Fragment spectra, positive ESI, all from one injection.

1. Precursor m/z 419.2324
Major [> 50 %]: 401.222 [C26H29N2O2+ loss of H2O]	386.199 [C25H26N2O2+•]	419.233 [precursor]
Minor [≤ 15 %]: 373.225	402.226	268.947	65.981
Ion formula C26H31N2O3+; adduct and structure open. Confidence 0.95. It comes off at 375 s.

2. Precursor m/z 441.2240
Major [> 50 %]: 441.225 [precursor]
Minor [≤ 15 %]: 165.091 [C10H13O2+]	109.101 [C8H13+]	261.309	270.758	77.105
COCC(Cc1ccc(OC)c(OC)c1)C(COC)Cc1ccc(OC)c(OC)c1; C24H34O6, [M+Na]+. No standard was run. Confidence 0.96. It comes off at 401 s.
Possible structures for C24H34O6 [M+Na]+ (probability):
  0.96 COCC(Cc1ccc(OC)c(OC)c1)C(COC)Cc1ccc(OC)c(OC)c1
  0.04 other

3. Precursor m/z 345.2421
Major [> 50 %]: 163.112 [C11H15O+]	107.049 [C7H7O+]
Moderate [15–50 %]: 289.179 [C18H25O3+ loss of C4H8]
Minor [≤ 15 %]: 177.127 [C12H17O+]	257.974	57.070	68.891
Ion formula C22H33O3+; adduct and structure open. Confidence 0.99. It comes off at 481 s.

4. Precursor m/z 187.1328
Major [> 50 %]: 109.101 [C8H13+ loss of C2H6O3]	67.055 [C5H7+]
Moderate [15–50 %]: 145.101	88.021	173.117 [C9H17O3+ loss of CH2]
Minor [≤ 15 %]: 155.107 [C9H15O2+ loss of CH4O]	81.070 [C6H9+]	83.086 [C6H11+]	77.084	91.054	91.910	122.964	71.049	180.840	59.076
Likely formula C10H18O3 ([M+H]+, ion C10H19O3+). Confidence 0.95. It comes off at 401 s.
Possible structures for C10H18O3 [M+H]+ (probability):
  0.33 Methyl 9-oxononanoate, COC(=O)CCCCCCCC=O
  0.67 other

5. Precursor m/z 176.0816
Major [> 50 %]: 176.081 [precursor]
Minor [≤ 15 %]: 134.071 [C7H8N3+ loss of C2H2O]	136.100	133.076 [C8H9N2+ loss of HNCO]	135.092	135.055 [C7H7N2O+ loss of C2H3N]	153.937	148.087 [C8H10N3+ loss of CO]	149.071 [C8H9N2O+ loss of HCN]	149.082
Ion formula C9H10N3O+; adduct and structure open. Confidence 0.98. It comes off at 705 s.

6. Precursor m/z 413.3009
Major [> 50 %]: 145.061 [C5H9N2O3+]
Moderate [15–50 %]: 116.034 [C4H6NO3+]
Minor [≤ 15 %]: 395.290 [C22H39N2O4+ loss of H2O]	413.298 [precursor]	187.071 [C7H11N2O4+]	69.070	95.085	70.029	135.116	91.914	171.041	320.746	83.086
Ion formula C22H41N2O5+; adduct and structure open. Confidence 0.99. It comes off at 376 s.

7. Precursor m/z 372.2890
Major [> 50 %]: 62.060 [C2H8NO+]
Moderate [15–50 %]: 372.290 [precursor]	311.236 [C22H31O+ loss of C2H7NO]
Minor [≤ 15 %]: 145.101 [C11H13+]	105.070 [C8H9+]	293.227 [C22H29+ loss of C2H9NO2]	91.054 [C7H7+]	67.055 [C5H7+]	119.086 [C9H11+]	131.085 [C10H11+]	95.086 [C7H11+]	81.070 [C6H9+]	93.070 [C7H9+]	121.101 [C9H13+]	199.149 [C15H19+]	147.116 [C11H15+]	171.117 [C13H15+]	269.225	107.086 [C8H11+]	79.054 [C6H7+]	157.101 [C12H13+]	283.264 [C18H35O2+ loss of C6H3N]
Fragments are those of a N-acylethanolamine. Mass fits NAE 22:6, C24H37NO2, as [M+H]+. It comes off at 418 s.

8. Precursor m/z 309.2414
Major [> 50 %]: 145.101 [C11H13+]	277.216 [C18H29O2+ loss of CH4O]	107.085 [C8H11+]	71.086 [C5H11+]
Moderate [15–50 %]: 99.080 [C6H11O+]	93.070 [C7H9+]	95.086 [C7H11+]	67.054 [C5H7+]	149.132 [C11H17+]	151.112 [C10H15O+]	81.070 [C6H9+]	147.117 [C11H15+]	109.101 [C8H13+]	161.132 [C12H17+]	121.101 [C9H13+]	119.085 [C9H11+]	135.116 [C10H15+]	105.070 [C8H9+]	133.101 [C10H13+]	79.055 [C6H7+]	125.096 [C8H13O+]	97.101 [C7H13+]
Level 3: related to FA 18:3;O, with +CH2 (+14.0157 Da). That gives C19H32O3 ([M+H]+). Treat the relationship as a lead only. It comes off at 384 s.

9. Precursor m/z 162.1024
Major [> 50 %]: 162.102 [precursor]
Moderate [15–50 %]: 122.084 [C7H10N2+•]
Minor [≤ 15 %]: 135.091 [C8H11N2+ loss of HCN]	121.076 [C7H9N2+ loss of C2H3N]	111.968	110.071 [C5H8N3+ loss of C4H4]	145.076 [C9H9N2+ loss of NH3]	119.060 [C7H7N2+ loss of C2H5N]	147.079	53.025
Ion formula C9H12N3+; adduct and structure open. Confidence 1.00. It comes off at 704 s.

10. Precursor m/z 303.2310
Major [> 50 %]: 303.231 [precursor]
Moderate [15–50 %]: 81.070 [C6H9+]	107.085 [C8H11+]
Minor [≤ 15 %]: 109.101 [C8H13+]	119.086 [C9H11+]	121.101 [C9H13+]	67.055 [C5H7+]	135.117 [C10H15+]	181.121	161.132 [C12H17+]	133.101 [C10H13+]	207.138 [C13H19O2+ loss of C7H12]	93.070 [C7H9+]	91.913	91.054 [C7H7+]	149.133 [C11H17+]	180.102	271.205 [C19H27O+ loss of CH4O]	145.102 [C11H13+]	101.958	137.132 [C10H17+]	79.054 [C6H7+]
Ion formula C20H31O2+; adduct and structure open. Confidence 1.00. It comes off at 446 s.

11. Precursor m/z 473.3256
Major [> 50 %]: 175.148 [C13H19+]	193.159 [C13H21O+]	177.164 [C13H21+]
Moderate [15–50 %]: 121.101 [C9H13+]	409.309 [C28H41O2+ loss of CH2O2 + H2O]	149.133 [C11H17+]	187.148 [C14H19+]	189.164 [C14H21+]	95.086 [C7H11+]	147.117 [C11H15+]	109.101 [C8H13+]	159.117 [C12H15+]	173.133 [C13H17+]
Minor [≤ 15 %]: 205.158 [C14H21O+]	119.085 [C9H11+]	161.132 [C12H17+]	135.117 [C10H15+]	163.148 [C12H19+]	215.143 [C15H19O+]	185.132 [C14H17+]	391.297	133.101 [C10H13+]
Likely formula C29H44O5 ([M+H]+, ion C29H45O5+). Class: Prenol lipids. Confidence 0.95. It comes off at 367 s.

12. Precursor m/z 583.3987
Major [> 50 %]: 127.039 [C6H7O3+]
Minor [≤ 15 %]: 121.101 [C9H13+]	203.178 [C15H23+]	109.101 [C8H13+]	145.050 [C6H9O4+]	421.352	229.194	107.085 [C8H11+]	177.164 [C13H21+]	91.913	95.086 [C7H11+]	265.883	201.162	135.117 [C10H15+]	119.086 [C9H11+]	145.101 [C11H13+]	187.829	315.967	374.989	67.976
Ion formula C36H55O6+; adduct and structure open. Class: Prenol lipids. Confidence 0.99. It comes off at 445 s.

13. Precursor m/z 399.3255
Major [> 50 %]: 399.325 [precursor]
Moderate [15–50 %]: 161.132 [C12H17+]	95.085 [C7H11+]	109.101 [C8H13+]	135.117 [C10H15+]	81.070 [C6H9+]	175.148 [C13H19+]	147.116 [C11H15+]	121.101 [C9H13+]	133.101 [C10H13+]	215.179 [C16H23+]	149.133 [C11H17+]	189.164 [C14H21+]	85.028	107.086 [C8H11+]	83.086 [C6H11+]	119.086 [C9H11+]	93.070 [C7H9+]	123.117 [C9H15+]	289.216 [C19H29O2+]
Minor [≤ 15 %]: 257.226 [C19H29+]	163.148 [C12H19+]
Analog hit: ChenoDeoxyCholic acid | CC(CCC(=O)O)C1CCC2C3C(O)CC4CC(O)CCC4(C)C3CCC12C | [M+H-2H2O]+ | delta +42.0470 | +C3H6. That gives C27H43O2+. The link is tentative. It comes off at 400 s.

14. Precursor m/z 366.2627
Major [> 50 %]: 366.262 [precursor]
Moderate [15–50 %]: 334.237 [C20H32NO3+ loss of CH4O]	125.096 [C8H13O+]	97.101 [C7H13+]	236.165 [C14H22NO2+]
Minor [≤ 15 %]: 182.154 [C11H20NO+]	203.128 [C10H19O4+]	107.085 [C8H11+]	244.010	91.029	150.997	110.868
Ion formula C21H36NO4+; adduct and structure open. Confidence 0.98. It comes off at 406 s.

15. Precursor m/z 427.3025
Major [> 50 %]: 427.303 [precursor]
Moderate [15–50 %]: 115.037 [C3H8NaO3+]
Minor [≤ 15 %]: 149.096 [C10H13O+]	335.256 [C19H36NaO3+ loss of C3H8O3]	95.086 [C7H11+]	133.101 [C10H13+]	151.076 [C9H11O2+]	135.117 [C10H15+]	109.101	121.101	340.671	190.130	153.128	160.085
Likely formula C22H44O6 ([M+Na]+, ion C22H44NaO6+). Confidence 0.95. It comes off at 379 s.

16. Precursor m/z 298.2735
Major [> 50 %]: 62.060 [C2H8NO+]
Minor [≤ 15 %]: 298.273 [precursor]	121.101 [C9H13+]	208.856	120.096	69.070 [C5H9+]	95.955
Fragments are those of a N-acylethanolamine. Mass fits NAE 16:1, C18H35NO2, as [M+H]+. It comes off at 402 s.

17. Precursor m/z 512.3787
Major [> 50 %]: 103.039 [C4H7O3+]	89.060 [C4H9O2+]
Moderate [15–50 %]: 103.075 [C5H11O2+]	57.070 [C4H9+]	71.086 [C5H11+]	133.086 [C6H13O3+]	85.101 [C6H13+]
Minor [≤ 15 %]: 87.044 [C4H7O2+]	147.065 [C6H11O4+]	59.050 [C3H7O+]	332.954	73.065 [C4H9O+]	117.090 [C6H13O2+]	186.098	437.912	406.342	56.980
Likely formula C25H50O9 ([M+NH4]+, ion C25H54NO9+). Class: Carboxylic acids and derivatives. Confidence 0.98. It comes off at 404 s.
Possible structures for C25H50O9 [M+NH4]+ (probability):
  0.46 CCCCCCCCCCCOCCOCCOCCOCCOCCOCCOCC(=O)O
  0.03 CCCCCCCCCCOCCOCCOCCOCCOCCOCCOCC(=O)OC
  0.51 other

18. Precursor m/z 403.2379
Major [> 50 %]: 228.138 [C15H18NO+]	188.107 [C12H14NO+]	403.237 [precursor]
Moderate [15–50 %]: 202.123 [C13H16NO+]	373.191 [C24H25N2O2+ loss of C2H6]	174.091 [C11H12NO+]
Minor [≤ 15 %]: 388.214 [C25H28N2O2+•]	213.115 [C14H15NO+•]	216.139	227.122	76.060
Tentative composition C26H31N2O2+. Confidence 0.88. It comes off at 443 s.

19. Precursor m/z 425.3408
Major [> 50 %]: 149.096 [C10H13O+]	189.127 [C13H17O+]	425.340 [precursor]
Moderate [15–50 %]: 175.112 [C12H15O+]	109.101 [C8H13+]	95.085 [C7H11+]	121.101 [C9H13+]	149.132 [C11H17+]	135.117 [C10H15+]	161.133 [C12H17+]	81.070 [C6H9+]	133.101 [C10H13+]	107.086 [C8H11+]	203.143 [C14H19O+]	147.117 [C11H15+]	119.086 [C9H11+]	201.127 [C14H17O+]
Minor [≤ 15 %]: 123.117 [C9H15+]	189.163 [C14H21+]	175.149 [C13H19+]	145.101 [C11H13+]	159.117 [C12H15+]
Likely formula C29H44O2 ([M+H]+, ion C29H45O2+). Confidence 0.80. It comes off at 380 s.
Possible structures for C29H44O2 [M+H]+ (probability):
  0.44 alpha-Tocotrienol, CC(C)=CCCC(C)=CCCC(C)=CCCC1(C)CCc2c(C)c(O)c(C)c(C)c2O1
  0.03 CC(=CCCC(C)=CCCC(C)=CCCC1(C)CCc2c(C)cc(C)c(C)c2O1)CO (in silico)
  0.53 other

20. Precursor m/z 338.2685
Major [> 50 %]: 338.269 [precursor]
Moderate [15–50 %]: 95.085 [C7H11+]	67.054 [C5H7+]	109.101 [C8H13+]
Minor [≤ 15 %]: 296.257	81.070 [C6H9+]	261.219	93.070 [C7H9+]	100.112 [C6H14N+]	60.045 [C2H6NO+]	105.988
Ion formula C20H36NO3+; adduct and structure open. Confidence 0.99. It comes off at 411 s.

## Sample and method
Organism: Mus musculus
MS platform: Q Exactive
Method: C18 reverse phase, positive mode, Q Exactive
Time: day 48
Latitude and longitude as deposited: 40.10 N, 107.25 W
Social defeat: SHC
Strain: C57BL/6N
Setting: chronic disruption of rhythms
Material: feces
Treatment: vehicle (borate-buffered saline)
Study: ONR Primary - Stool
